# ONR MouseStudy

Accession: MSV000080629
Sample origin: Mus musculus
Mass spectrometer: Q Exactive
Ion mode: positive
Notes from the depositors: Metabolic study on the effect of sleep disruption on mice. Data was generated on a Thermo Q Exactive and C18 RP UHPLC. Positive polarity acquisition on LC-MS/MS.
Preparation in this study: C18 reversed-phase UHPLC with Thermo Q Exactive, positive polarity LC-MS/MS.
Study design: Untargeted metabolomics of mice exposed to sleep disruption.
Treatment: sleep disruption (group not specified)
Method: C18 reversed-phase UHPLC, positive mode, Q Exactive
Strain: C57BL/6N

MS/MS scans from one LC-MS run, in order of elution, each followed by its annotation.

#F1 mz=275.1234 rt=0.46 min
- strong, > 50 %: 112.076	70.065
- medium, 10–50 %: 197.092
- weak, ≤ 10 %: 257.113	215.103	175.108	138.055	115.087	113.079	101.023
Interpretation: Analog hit: 2,5-Bis(acetylamino)pentanoic acid | CC(=O)NCCCC(NC(C)=O)C(=O)O | [M+H]+ | delta +58.0055 | +C2H2O2. Formula C11H18N2O6, [M+H]+. Treat the relationship as a lead only.
Assigned peaks: 70.065 C4H8N+; 112.076 C6H10NO+ loss of C5H9NO5; 115.087 C5H11N2O+ loss of C6H8O5; 175.108 C7H15N2O3+ loss of C4H4O3; 197.092 C9H13N2O3+ loss of C2H6O3; 215.103 C9H15N2O4+ loss of C2H4O2; 257.113 C11H17N2O5+ loss of H2O

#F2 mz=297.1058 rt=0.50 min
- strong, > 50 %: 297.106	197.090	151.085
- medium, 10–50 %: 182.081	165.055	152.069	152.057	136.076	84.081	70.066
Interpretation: C11H18N2NaO6+; most likely C11H18N2O6 as [M+Na]+. No structure assigned. Class: Carboxylic acids and derivatives. (p = 0.90).
Assigned peaks: 70.066 C4H8N+; 84.081 C5H10N+; 136.076 C8H10NO+ loss of C3H8NNaO5; 151.085 C6H12N2NaO+ loss of C5H6O5; 152.069 C6H11NNaO2+ loss of C5H7NO4; 165.055 C9H9O3+ loss of C2H9N2NaO3; 182.081 C9H12NO3+ loss of C2H6NNaO3; 197.090 C7H14N2NaO3+ loss of C4H4O3; 297.106 C11H18N2NaO6+ precursor
Chance of each structure for C11H18N2O6 [M+Na]+: CC(=O)NCCCC(NC(=O)CCC(=O)O)C(=O)O (in silico), p=12%; none of these, p=88%

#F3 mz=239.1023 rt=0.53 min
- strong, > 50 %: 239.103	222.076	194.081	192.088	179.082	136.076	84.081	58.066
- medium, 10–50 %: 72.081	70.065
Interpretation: The ion is C11H15N2O4+. (p = 1.00).
Assigned peaks: 58.066 C3H8N+ loss of C8H7NO4; 70.065 C4H8N+ loss of C7H7NO4; 72.081 C4H10N+ loss of C7H5NO4; 84.081 C5H10N+ loss of C6H5NO4; 136.076 C8H10NO+ loss of C3H5NO3; 179.082 C9H11N2O2+ loss of C2H4O2; 194.081 C10H12NO3+ loss of CH3NO; 222.076 C11H12NO4+ loss of NH3; 239.103 C11H15N2O4+ precursor

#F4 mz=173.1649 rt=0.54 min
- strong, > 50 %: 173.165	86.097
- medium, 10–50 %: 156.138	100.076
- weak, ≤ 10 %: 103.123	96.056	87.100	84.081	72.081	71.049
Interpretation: C9H21N2O+; most likely C9H20N2O as [M+H]+. No structure assigned. Class: Carboximidic acids and derivatives. (p = 0.96).
Assigned peaks: 71.049 C4H7O+ loss of C5H14N2; 72.081 C4H10N+ loss of C5H11NO; 84.081 C5H10N+ loss of C4H11NO; 86.097 C5H12N+ loss of C4H9NO; 100.076 C5H10NO+ loss of C4H11N; 103.123 C5H15N2+ loss of C4H6O; 156.138 C9H18NO+ loss of NH3; 173.165 C9H21N2O+ precursor

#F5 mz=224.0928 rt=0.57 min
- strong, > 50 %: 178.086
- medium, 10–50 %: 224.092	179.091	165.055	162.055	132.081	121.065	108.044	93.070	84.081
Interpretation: C11H14NO4+; most likely C11H13NO4 as [M+H]+. No structure assigned. Class: Carboxylic acids and derivatives. (p = 0.97).
Assigned peaks: 84.081 C5H10N+ loss of C6H4O4; 93.070 C7H9+ loss of C4H5NO4; 108.044 C6H6NO+ loss of C5H8O3; 121.065 C8H9O+ loss of C3H5NO3; 132.081 C9H10N+ loss of C2H4O4; 162.055 C9H8NO2+ loss of C2H6O2; 165.055 C9H9O3+ loss of C2H5NO; 178.086 C10H12NO2+ loss of CH2O2; 224.092 C11H14NO4+ precursor

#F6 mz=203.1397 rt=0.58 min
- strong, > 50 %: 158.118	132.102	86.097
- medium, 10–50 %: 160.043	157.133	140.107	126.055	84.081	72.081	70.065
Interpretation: C9H19N2O3+; most likely C9H18N2O3 as [M+H]+. No structure assigned. Class: Carboxylic acids and derivatives. (p = 0.95).
Assigned peaks: 70.065 C4H8N+ loss of C5H11NO3; 72.081 C4H10N+ loss of C5H9NO3; 84.081 C5H10N+ loss of C4H9NO3; 86.097 C5H12N+ loss of C4H7NO3; 126.055 C6H8NO2+ loss of C3H11NO; 132.102 C6H14NO2+ loss of C3H5NO; 140.107 C8H14NO+ loss of CH5NO2; 157.133 C8H17N2O+ loss of CH2O2; 158.118 C8H16NO2+ loss of CH3NO
Chance of each structure for C9H18N2O3 [M+H]+: Ala-Leu, CC(C)CC(NC(=O)C(C)N)C(=O)O, p=7%; 2-(3-aminopropanoylamino)-3-methylpentanoic acid, CCC(C)C(NC(=O)CCN)C(=O)O, p=5%; Ala-Ile, CCC(C)C(NC(=O)C(C)N)C(=O)O, p=4%; none of these, p=84%

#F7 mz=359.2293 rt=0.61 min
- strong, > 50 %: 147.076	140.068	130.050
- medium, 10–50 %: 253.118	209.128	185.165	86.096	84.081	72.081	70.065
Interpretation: C16H31N4O5+; most likely C16H30N4O5 as [M+H]+. No structure assigned. (p = 0.93).
Assigned peaks: 70.065 C4H8N+; 72.081 C4H10N+; 84.081 C5H10N+; 86.096 C5H12N+; 130.050 C5H8NO3+; 140.068 C5H8N4O+•; 147.076 C5H11N2O3+; 185.165 C10H21N2O+ loss of C6H10N2O4; 209.128 C11H17N2O2+ loss of C5H14N2O3

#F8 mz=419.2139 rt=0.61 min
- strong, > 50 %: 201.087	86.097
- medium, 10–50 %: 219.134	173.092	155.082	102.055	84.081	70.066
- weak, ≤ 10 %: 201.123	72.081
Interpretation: C17H31N4O8+; most likely C17H30N4O8 as [M+H]+. No structure assigned. Class: Polypeptides. (p = 0.92).
Assigned peaks: 70.066 C4H8N+; 72.081 C4H10N+; 84.081 C5H10N+; 86.097 C5H12N+; 102.055 C4H8NO2+; 155.082 C7H11N2O2+; 173.092 C7H13N2O3+; 201.087 C8H13N2O4+; 201.123 C9H17N2O3+; 219.134 C9H19N2O4+

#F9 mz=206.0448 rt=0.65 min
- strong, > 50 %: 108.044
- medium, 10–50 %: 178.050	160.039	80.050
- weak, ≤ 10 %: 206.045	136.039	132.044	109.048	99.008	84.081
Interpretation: The ion is C10H8NO4+. (p = 0.99).
Assigned peaks: 108.044 C6H6NO+ loss of C4H2O3; 160.039 C9H6NO2+ loss of CH2O2; 178.050 C9H8NO3+ loss of CO; 206.045 C10H8NO4+ precursor

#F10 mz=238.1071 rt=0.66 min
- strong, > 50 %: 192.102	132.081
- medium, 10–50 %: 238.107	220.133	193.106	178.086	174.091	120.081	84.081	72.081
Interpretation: C12H16NO4+; most likely C12H15NO4 as [M+H]+. No structure assigned. Class: Carboxylic acids and derivatives. (p = 0.98).
Assigned peaks: 72.081 C4H10N+ loss of C8H6O4; 84.081 C5H10N+ loss of C7H6O4; 120.081 C8H10N+ loss of C4H6O4; 132.081 C9H10N+ loss of C3H6O4; 174.091 C11H12NO+ loss of CH2O2 + H2O; 178.086 C10H12NO2+ loss of C2H4O2; 192.102 C11H14NO2+ loss of CH2O2; 238.107 C12H16NO4+ precursor
Chance of each structure for C12H15NO4 [M+H]+: 2-[(2-methoxyacetyl)amino]-3-phenylpropanoic acid, COCC(=O)NC(Cc1ccccc1)C(=O)O, p=10%; 2-(2-carboxyethylamino)-3-phenylpropanoic acid, O=C(O)CCNC(Cc1ccccc1)C(=O)O (in silico), p=5%; none of these, p=85%

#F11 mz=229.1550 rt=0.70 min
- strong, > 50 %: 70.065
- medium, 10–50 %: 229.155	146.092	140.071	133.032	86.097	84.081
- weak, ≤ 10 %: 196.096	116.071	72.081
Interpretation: C11H21N2O3+; most likely C11H20N2O3 as [M+H]+. No structure assigned. Class: Carboxylic acids and derivatives. (p = 0.98).
Assigned peaks: 70.065 C4H8N+ loss of C7H13NO3; 72.081 C4H10N+ loss of C7H11NO3; 84.081 C5H10N+ loss of C6H11NO3; 86.097 C5H12N+ loss of C6H9NO3; 116.071 C5H10NO2+ loss of C6H11NO; 140.071 C7H10NO2+ loss of C4H11NO; 229.155 C11H21N2O3+ precursor

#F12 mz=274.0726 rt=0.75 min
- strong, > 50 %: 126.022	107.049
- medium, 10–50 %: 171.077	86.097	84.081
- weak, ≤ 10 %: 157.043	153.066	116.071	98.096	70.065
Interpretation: C11H16NO5S+; most likely C11H15NO5S as [M+H]+. No structure assigned. Class: Phenols. (p = 0.96).
Assigned peaks: 70.065 C4H8N+; 84.081 C5H10N+ loss of C6H6O5S; 86.097 C5H12N+ loss of C6H4O5S; 98.096 C6H12N+ loss of C5H4O5S; 107.049 C7H7O+ loss of C4H9NO4S; 116.071 C5H10NO2+ loss of C6H6O3S; 126.022 C2H8NO3S+ loss of C9H8O2
Chance of each structure for C11H15NO5S [M+H]+: 2-[3-(4-hydroxyphenyl)propanoylamino]ethanesulfonic acid, O=C(CCc1ccc(O)cc1)NCCS(=O)(=O)O (in silico), p=22%; none of these, p=78%

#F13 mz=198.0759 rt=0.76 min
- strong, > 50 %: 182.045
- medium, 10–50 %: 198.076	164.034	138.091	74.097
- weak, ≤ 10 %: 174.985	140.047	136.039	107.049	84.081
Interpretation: The ion is C9H12NO4+. (p = 1.00).
Assigned peaks: 84.081 C5H10N+ loss of C4H2O4; 107.049 C7H7O+ loss of C2H5NO3; 136.039 C7H6NO2+ loss of C2H6O2; 164.034 C8H6NO3+ loss of CH6O; 182.045 C8H8NO4+ loss of CH4; 198.076 C9H12NO4+ precursor

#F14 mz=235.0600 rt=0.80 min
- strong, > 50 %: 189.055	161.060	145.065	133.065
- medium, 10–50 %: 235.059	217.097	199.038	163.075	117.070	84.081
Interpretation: Ion C12H11O5+; neutral C12H10O5, RDBE 8; structure open.
Assigned peaks: 117.070 C9H9+ loss of C3H2O5; 133.065 C9H9O+ loss of C3H2O4; 145.065 C10H9O+ loss of C2H2O4; 161.060 C10H9O2+ loss of C2H2O3; 163.075 C10H11O2+ loss of C2O3; 189.055 C11H9O3+ loss of CH2O2; 199.038 C12H7O3+ loss of 2 H2O; 235.059 C12H11O5+ precursor

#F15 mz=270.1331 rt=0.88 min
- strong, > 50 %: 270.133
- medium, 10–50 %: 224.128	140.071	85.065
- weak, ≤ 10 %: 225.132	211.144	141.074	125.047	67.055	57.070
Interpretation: Best ion formula, uncertain: C13H20NO5+. (p = 0.53).
Assigned peaks: 57.070 C4H9+; 67.055 C5H7+; 85.065 C5H9O+ loss of C8H11NO4; 140.071 C7H10NO2+ loss of C6H10O3; 224.128 C12H18NO3+ loss of CH2O2; 270.133 C13H20NO5+ precursor

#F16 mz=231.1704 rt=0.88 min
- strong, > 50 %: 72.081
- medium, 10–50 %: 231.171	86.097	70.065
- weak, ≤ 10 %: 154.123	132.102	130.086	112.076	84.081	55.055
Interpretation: C11H23N2O3+; most likely C11H22N2O3 as [M+H]+. No structure assigned. Class: Carboxylic acids and derivatives. (p = 0.96).
Assigned peaks: 55.055 C4H7+ loss of C7H16N2O3; 70.065 C4H8N+ loss of C7H15NO3; 72.081 C4H10N+ loss of C7H13NO3; 84.081 C5H10N+ loss of C6H13NO3; 86.097 C5H12N+ loss of C6H11NO3; 112.076 C6H10NO+ loss of C5H13NO2; 130.086 C6H12NO2+ loss of C5H11NO; 132.102 C6H14NO2+ loss of C5H9NO; 154.123 C9H16NO+ loss of C2H7NO2; 231.171 C11H23N2O3+ precursor
Chance of each structure for C11H22N2O3 [M+H]+: Valylleucine, CC(C)CC(NC(=O)C(N)C(C)C)C(=O)O, p=8%; ValylIsoleucine, CCC(C)C(NC(=O)C(N)C(C)C)C(=O)O, p=5%; none of these, p=87%

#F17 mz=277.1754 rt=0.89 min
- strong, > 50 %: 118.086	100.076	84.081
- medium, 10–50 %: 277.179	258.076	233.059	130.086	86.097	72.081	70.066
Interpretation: C12H25N2O5+; most likely C12H24N2O5 as [M+H]+. No structure assigned. Class: Carboxylic acids and derivatives. (p = 0.95).
Assigned peaks: 70.066 C4H8N+; 72.081 C4H10N+; 84.081 C5H10N+ loss of C7H15NO5; 86.097 C5H12N+ loss of C7H13NO5; 100.076 C5H10NO+ loss of C7H15NO4; 118.086 C5H12NO2+ loss of C7H13NO3; 130.086 C6H12NO2+ loss of C6H13NO3; 277.179 C12H25N2O5+ precursor

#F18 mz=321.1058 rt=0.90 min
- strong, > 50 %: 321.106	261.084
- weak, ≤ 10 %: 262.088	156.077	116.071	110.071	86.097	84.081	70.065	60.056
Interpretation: The ion is C13H18N2NaO6+. Another ion of the same compound would help confirm this. (p = 0.92).
Assigned peaks: 70.065 C4H8N+; 84.081 C5H10N+; 86.097 C5H12N+; 116.071 C5H10NO2+; 261.084 C11H14N2NaO4+ loss of C2H4O2; 321.106 C13H18N2NaO6+ precursor

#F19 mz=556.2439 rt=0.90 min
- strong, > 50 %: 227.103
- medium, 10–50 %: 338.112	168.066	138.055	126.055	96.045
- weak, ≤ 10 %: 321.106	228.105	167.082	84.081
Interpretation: No confident match or formula.

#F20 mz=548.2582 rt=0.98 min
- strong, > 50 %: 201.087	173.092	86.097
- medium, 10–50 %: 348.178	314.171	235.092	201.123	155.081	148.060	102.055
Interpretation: C22H38N5O11+; most likely C22H37N5O11 as [M+H]+. No structure assigned. Class: Polypeptides. (p = 1.00).
Assigned peaks: 86.097 C5H12N+; 102.055 C4H8NO2+; 148.060 C5H10NO4+; 155.081 C7H11N2O2+; 173.092 C7H13N2O3+; 201.087 C8H13N2O4+; 201.123 C9H17N2O3+; 235.092 C8H15N2O6+; 314.171 C14H24N3O5+; 348.178 C14H26N3O7+
